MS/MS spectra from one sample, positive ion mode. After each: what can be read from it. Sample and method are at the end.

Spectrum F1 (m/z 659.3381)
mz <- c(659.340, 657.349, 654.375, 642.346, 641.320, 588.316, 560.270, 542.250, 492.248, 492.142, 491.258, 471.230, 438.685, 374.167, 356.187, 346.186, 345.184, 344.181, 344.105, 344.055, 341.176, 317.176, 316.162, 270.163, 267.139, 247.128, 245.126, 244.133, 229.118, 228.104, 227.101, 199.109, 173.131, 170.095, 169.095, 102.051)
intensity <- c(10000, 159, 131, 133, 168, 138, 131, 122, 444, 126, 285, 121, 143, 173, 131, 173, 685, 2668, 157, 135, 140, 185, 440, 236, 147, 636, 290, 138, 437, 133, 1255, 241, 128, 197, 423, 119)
label <- c("C32H47N6O9+ precursor", NA, NA, NA, "C32H45N6O8+ loss of H2O", NA, "C27H38N5O8+ loss of C5H9NO", "C28H36N3O8+", NA, NA, NA, NA, NA, NA, NA, NA, NA, NA, NA, NA, NA, NA, NA, "C9H24N3O6+", NA, NA, NA, "C15H18NO2+", NA, NA, NA, NA, "C13H17+", "C12H12N+", NA, NA)
Result: Likely formula C32H46N6O9 ([M+H]+, ion C32H47N6O9+). Likely class: Carboxylic acids and derivatives. Retention 3.0 min.
Candidates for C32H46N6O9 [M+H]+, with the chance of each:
CC(N)C(=O)N1CCCC1C(=O)NC(Cc1ccccc1)C(=O)N1CCCC1C(=O)NC(CCC(=O)O)C(=O)NC(C(=O)O)C(C)C (in silico), p=23%
something else, p=77%

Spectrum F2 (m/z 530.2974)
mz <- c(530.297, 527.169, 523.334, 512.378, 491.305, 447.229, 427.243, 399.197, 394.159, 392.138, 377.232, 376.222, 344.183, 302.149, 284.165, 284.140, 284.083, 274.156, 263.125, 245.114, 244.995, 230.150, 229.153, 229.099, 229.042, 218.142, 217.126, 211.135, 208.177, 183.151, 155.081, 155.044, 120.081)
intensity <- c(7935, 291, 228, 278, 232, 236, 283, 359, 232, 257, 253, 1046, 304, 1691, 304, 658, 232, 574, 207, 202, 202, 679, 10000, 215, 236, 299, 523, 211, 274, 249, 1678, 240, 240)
label <- c("C27H40N5O6+ precursor", NA, NA, NA, NA, NA, NA, NA, NA, NA, NA, NA, NA, "C16H20N3O3+", NA, NA, NA, NA, NA, NA, NA, "C10H20N3O3+", "C11H21N2O3+", NA, NA, NA, NA, NA, NA, NA, "C7H11N2O2+", NA, NA)
Result: Likely formula C27H39N5O6 ([M+H]+, ion C27H40N5O6+). Retention 3.2 min.
Candidates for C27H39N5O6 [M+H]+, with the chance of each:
CCC(C)C(NC(=O)C1CCCN1C(=O)C(Cc1ccccc1)NC(=O)C1CCCN1C(=O)CN)C(=O)O, p=45%
CC(C)CC(NC(=O)C1CCCN1C(=O)C(Cc1ccccc1)NC(=O)C1CCCN1C(=O)CN)C(=O)O, p=14%
something else, p=41%

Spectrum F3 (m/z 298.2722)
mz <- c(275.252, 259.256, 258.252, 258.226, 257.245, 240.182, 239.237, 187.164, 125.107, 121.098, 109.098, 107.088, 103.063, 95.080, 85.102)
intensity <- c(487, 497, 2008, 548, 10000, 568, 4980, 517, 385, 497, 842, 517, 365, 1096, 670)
label <- c(NA, NA, NA, NA, "C16H33O2+ loss of C2H3N", NA, "C16H31O+ loss of C2H5NO", NA, NA, NA, NA, NA, NA, NA, "C6H13+")
Result: Ion formula C18H36NO2+; adduct and structure open. Retention 7.6 min.

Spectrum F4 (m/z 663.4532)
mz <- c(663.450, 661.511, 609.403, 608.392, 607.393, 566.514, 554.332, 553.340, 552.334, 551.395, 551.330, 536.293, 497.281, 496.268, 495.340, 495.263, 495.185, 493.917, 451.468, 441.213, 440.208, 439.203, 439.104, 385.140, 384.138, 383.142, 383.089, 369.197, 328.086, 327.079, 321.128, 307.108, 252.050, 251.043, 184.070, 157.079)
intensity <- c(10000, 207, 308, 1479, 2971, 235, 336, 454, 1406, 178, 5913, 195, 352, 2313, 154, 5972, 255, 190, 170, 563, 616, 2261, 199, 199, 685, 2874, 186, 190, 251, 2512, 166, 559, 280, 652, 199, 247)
label <- c("C42H64O4P+ precursor", NA, "C38H58O4P+ loss of C4H6", NA, "C38H56O4P+ loss of C4H8", NA, NA, NA, NA, NA, "C34H48O4P+", NA, NA, NA, NA, "C30H40O4P+", NA, NA, NA, "C26H34O4P+", NA, "C26H32O4P+", NA, NA, NA, "C22H24O4P+", NA, NA, NA, NA, NA, NA, NA, NA, NA, NA)
Result: [M+H]+, C42H63O4P, CC(C)(C)c1ccc(OP(=O)(Oc2ccc(C(C)(C)C)cc2C(C)(C)C)Oc2ccc(C(C)(C)C)cc2C(C)(C)C)c(C(C)(C)C)c1, Tris(2,4-di-tert-butylphenyl)phosphate [level 2] Isomers are not excluded. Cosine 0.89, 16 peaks. Retention 9.2 min.

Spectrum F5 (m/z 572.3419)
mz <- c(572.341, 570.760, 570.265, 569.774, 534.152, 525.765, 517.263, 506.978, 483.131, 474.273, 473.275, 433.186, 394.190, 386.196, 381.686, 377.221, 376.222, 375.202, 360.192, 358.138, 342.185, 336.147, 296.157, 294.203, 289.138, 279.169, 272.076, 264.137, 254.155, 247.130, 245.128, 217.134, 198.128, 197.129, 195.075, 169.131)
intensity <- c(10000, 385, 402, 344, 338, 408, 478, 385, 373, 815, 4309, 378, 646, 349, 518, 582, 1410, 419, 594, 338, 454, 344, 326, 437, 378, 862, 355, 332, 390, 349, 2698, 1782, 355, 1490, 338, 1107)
label <- c("C30H46N5O6+ precursor", NA, NA, NA, NA, NA, NA, NA, NA, NA, "C25H37N4O5+ loss of C5H9NO", NA, NA, "C22H28NO5+", NA, NA, NA, "C19H27N4O4+", "C19H26N3O4+", "C18H20N3O5+", NA, NA, NA, NA, "C12H21N2O6+", "C15H23N2O3+", "C12H10N5O3+", "C18H18NO+", "C17H20NO+", NA, "C14H17N2O2+", "C13H17N2O+", "C14H16N+", "C10H17N2O2+", "C9H11N2O3+", NA)
Result: Likely formula C30H45N5O6 ([M+H]+, ion C30H46N5O6+). Likely class: Polypeptides. Retention 3.4 min.
Candidates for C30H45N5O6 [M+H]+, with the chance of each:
CC(C)CC(NC(=O)C(Cc1ccccc1)NC(=O)C1CCCN1C(=O)C1CCCN1C(=O)C(N)C(C)C)C(=O)O, p=45%
CCC(C)C(NC(=O)C(Cc1ccccc1)NC(=O)C1CCCN1C(=O)C1CCCN1C(=O)C(N)C(C)C)C(=O)O (in silico), p=4%
something else, p=51%

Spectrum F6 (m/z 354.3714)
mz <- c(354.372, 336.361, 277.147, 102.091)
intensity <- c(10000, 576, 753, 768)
label <- c("C23H48NO+ precursor", "C23H46N+ loss of H2O", NA, "C5H12NO+")
Result: Ion formula C23H48NO+; adduct and structure open. Retention 9.5 min.
Candidates, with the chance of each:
4-methyl-4-octadecylmorpholin-4-ium, CCCCCCCCCCCCCCCCCC[N+]1(C)CCOCC1 as [M]+, p=30%
1-octadecylpiperidin-4-ol, CCCCCCCCCCCCCCCCCCN1CCC(O)CC1 as [M+H]+, p=7%
something else, p=63%

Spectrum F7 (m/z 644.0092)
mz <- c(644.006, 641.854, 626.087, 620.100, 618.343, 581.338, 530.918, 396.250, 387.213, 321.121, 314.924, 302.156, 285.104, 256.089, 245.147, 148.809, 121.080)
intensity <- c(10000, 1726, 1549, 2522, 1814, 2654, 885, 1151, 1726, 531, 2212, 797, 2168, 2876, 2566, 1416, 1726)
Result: Unassigned. Retention 4.2 min.

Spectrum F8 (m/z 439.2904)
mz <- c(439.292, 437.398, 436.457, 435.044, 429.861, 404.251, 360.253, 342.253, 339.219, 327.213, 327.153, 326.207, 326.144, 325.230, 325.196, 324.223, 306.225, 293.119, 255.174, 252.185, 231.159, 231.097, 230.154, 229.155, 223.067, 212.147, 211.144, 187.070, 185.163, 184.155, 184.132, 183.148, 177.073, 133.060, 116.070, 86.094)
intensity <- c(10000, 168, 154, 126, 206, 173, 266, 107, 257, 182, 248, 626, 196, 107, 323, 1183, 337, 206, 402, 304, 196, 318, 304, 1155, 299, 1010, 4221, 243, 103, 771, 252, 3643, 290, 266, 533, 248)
label <- c("C22H39N4O5+ precursor", NA, NA, NA, NA, "C22H34N3O4+ loss of H2O + NH3", NA, NA, "C20H27N4O+", NA, NA, NA, NA, NA, NA, "C17H30N3O3+", "C15H32NO5+", NA, NA, NA, NA, "C9H15N2O5+", "C15H20NO+", "C11H21N2O3+", NA, NA, "C11H19N2O2+", "C7H11N2O4+", NA, NA, "C10H18NO2+", "C10H19N2O+", NA, "C4H9N2O3+", "C5H10NO2+", NA)
Result: Likely formula C22H38N4O5 ([M+H]+, ion C22H39N4O5+). Likely class: Polypeptides. Retention 3.0 min.
Candidates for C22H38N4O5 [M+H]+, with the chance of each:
CC(C)CC(N)C(=O)N1CCCC1C(=O)NC(CC(C)C)C(=O)N1CCCC1C(=O)O (in silico), p=7%
CCC(C)C(N)C(=O)N1CCCC1C(=O)NC(CC(C)C)C(=O)N1CCCC1C(=O)O (in silico), p=4%
CCC(C)C(NC(=O)C1CCCN1C(=O)C(N)CC(C)C)C(=O)N1CCCC1C(=O)O (in silico), p=3%
something else, p=86%

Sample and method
Organism or sample type: Staphylococcus aureus
Instrument: maXis
Study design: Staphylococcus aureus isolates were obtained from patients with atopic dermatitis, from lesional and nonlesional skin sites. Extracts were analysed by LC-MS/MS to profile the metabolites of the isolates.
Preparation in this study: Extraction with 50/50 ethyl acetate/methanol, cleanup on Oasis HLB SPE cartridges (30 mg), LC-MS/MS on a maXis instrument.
Sample: material: bacterial isolate extract; extract: ethyl acetate/methanol 50/50, SPE Oasis HLB; clinical group: atopic dermatitis
Study: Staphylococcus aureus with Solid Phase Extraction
